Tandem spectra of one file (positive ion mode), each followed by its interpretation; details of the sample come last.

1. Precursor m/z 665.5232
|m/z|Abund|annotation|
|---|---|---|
|524.5029|999|C33H66NO3+|
|525.5081|259||
|184.0739|163|C5H15NO4P+|
|312.2917|82|C19H38NO2+|
|506.4997|80||
|294.2802|69|C19H36NO+|
|503.4873|55|C34H63O2+|
|298.2747|47|C18H36NO2+|
|280.2606|45||
|264.2695|44|C18H34N+|
|526.5120|44||
|502.5023|36||
|662.6196|36||
|313.2873|35||
|314.2900|31||
|95.0856|30||
|238.2497|28||
|252.2714|27||
|158.9914|25||
|522.5316|23||
|226.9424|22||
|252.3005|22||
|663.6085|21||
|662.4524|21||
Annotation: Composition C35H74N2O7P+; not identified further. Confidence 0.99. Elutes at 6.6 min.

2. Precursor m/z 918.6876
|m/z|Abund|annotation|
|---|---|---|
|264.2685|999|C18H34N+|
|576.5694|398|C38H74NO2+|
|577.5715|237||
|415.1758|219|C23H27O7+|
|471.2367|210|C27H35O7+|
|265.2712|206||
|282.2810|183|C18H36NO+|
|558.5580|111||
|528.2936|81||
|527.3009|78||
|472.2446|73||
|578.5766|69||
|559.5452|64|C38H71O2+|
|252.2665|63||
|266.2810|61||
|561.5860|52||
|312.3274|44|C20H42NO+|
|581.2418|43||
|547.5636|40||
|900.6871|40||
|639.4121|36||
|250.2508|34||
|546.3634|33||
|121.1035|30||
|292.2916|30||
|546.5629|30||
|773.4637|29||
|579.0067|29||
|560.5746|28||
|675.3411|27||
|145.0690|27||
|319.2238|26||
|259.1692|25||
|323.1863|24||
|203.9560|24||
|355.9187|24||
Annotation: C50H96NO13+; most likely C50H95NO13 as [M+H]+. No structure assigned. Class: Sphingolipids. Confidence 0.92. Elutes at 6.6 min.

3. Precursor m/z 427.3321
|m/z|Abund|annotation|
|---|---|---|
|410.3051|999|C27H40NO2+ (loss of NH3)|
|168.0828|799||
|144.0808|543|C10H10N+|
|354.3142|495||
|350.2840|374|C25H36N+ (loss of C2H7NO2)|
|364.2999|258|C26H38N+ (loss of CH5NO2)|
|130.0657|248|C9H8N+|
|411.3076|177||
|182.0992|174||
|355.3163|169||
|351.2912|136|C25H37N+•|
|169.0815|119||
|170.0978|118|C12H12N+|
|145.0832|114||
|158.0970|111|C11H12N+|
|156.0791|101||
|188.0707|97|C11H10NO2+|
|171.0995|91||
|146.0595|87|C9H8NO+|
|200.0719|76|C12H10NO2+|
|352.3023|76|C25H38N+ (loss of C2H5NO2)|
|366.3199|72||
|85.1021|69|C6H13+|
|365.3106|69||
|155.0695|68||
|154.0665|66|C11H8N+|
|210.0893|65||
|181.0911|61||
|311.2935|61|C20H39O2+|
|214.0863|60|C13H12NO2+|
|412.3124|59||
|298.2780|58||
|198.1259|57||
|240.2708|55|C16H34N+|
|196.1098|54||
|203.0877|49||
Annotation: C27H43N2O2+; most likely C27H42N2O2 as [M+H]+. No structure assigned. Confidence 0.91. Elutes at 6.4 min.
Structure candidates for C27H42N2O2 [M+H]+, most likely first: CCCCCCCCCCCCCCCC1NC(C(=O)O)Cc2c1[nH]c1ccccc21 (in silico) (21%) | other (79%)

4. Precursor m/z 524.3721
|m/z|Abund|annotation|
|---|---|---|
|184.0734|999|C5H15NO4P+|
|104.1072|335|C5H14NO+|
|86.0972|144|C5H12N+|
|524.3702|100|C26H55NO7P+ (precursor)|
|124.9994|77|C2H6O4P+|
|185.0762|53||
|341.3064|46|C21H41O3+|
|105.1115|40||
|506.3648|28||
|339.2964|27||
|258.1115|27||
|186.0806|25||
Annotation: LPC 18:0, C26H54NO7P, [M+H]+; lysophosphatidylcholine by its class-specific fragments. Elutes at 6.6 min.

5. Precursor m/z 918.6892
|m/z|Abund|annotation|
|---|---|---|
|264.2686|999|C18H34N+|
|576.5735|554|C38H74NO2+|
|415.1729|497||
|471.2410|336|C27H35O7+|
|577.5698|206||
|527.3051|175|C24H47O12+|
|581.2394|141||
|416.1795|126|C15H30NO12+|
|265.2705|107||
|472.2341|106|C26H34NO7+|
|731.4093|90||
|675.3609|89||
|558.5533|81||
|252.2655|80||
|620.2833|69||
|693.3672|60||
|267.1215|55||
|582.2281|54||
|619.2925|53||
|282.2778|51||
|753.0307|48||
|528.3046|47|C23H46NO12+|
|184.0773|46|C12H10NO+|
|259.1716|43|C17H23O2+|
|578.5705|40||
|677.3591|40||
|219.1777|40||
|639.4278|38||
|433.2668|37||
|564.2276|37||
|637.3109|37||
|284.2917|36||
|563.2280|36||
|900.6434|35||
|95.0863|35||
|213.9467|35||
Annotation: C50H96NO13+; most likely C50H95NO13 as [M+H]+. No structure assigned. Confidence 0.91. Elutes at 6.5 min.

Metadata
Organism or sample type: Bacteroides cellulosilyticus
Instrument: maXis
Study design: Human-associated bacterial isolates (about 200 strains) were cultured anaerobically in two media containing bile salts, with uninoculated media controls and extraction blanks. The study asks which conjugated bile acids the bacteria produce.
Run details: medium: fecal culture medium with bile salts; extract: methanol; material: bacterial culture; method: polar C18 reverse phase, positive ESI, maXis Q-ToF; time: 72 h anaerobic incubation; strain: Bacteroides cellulosilyticus CL02T12C19
Data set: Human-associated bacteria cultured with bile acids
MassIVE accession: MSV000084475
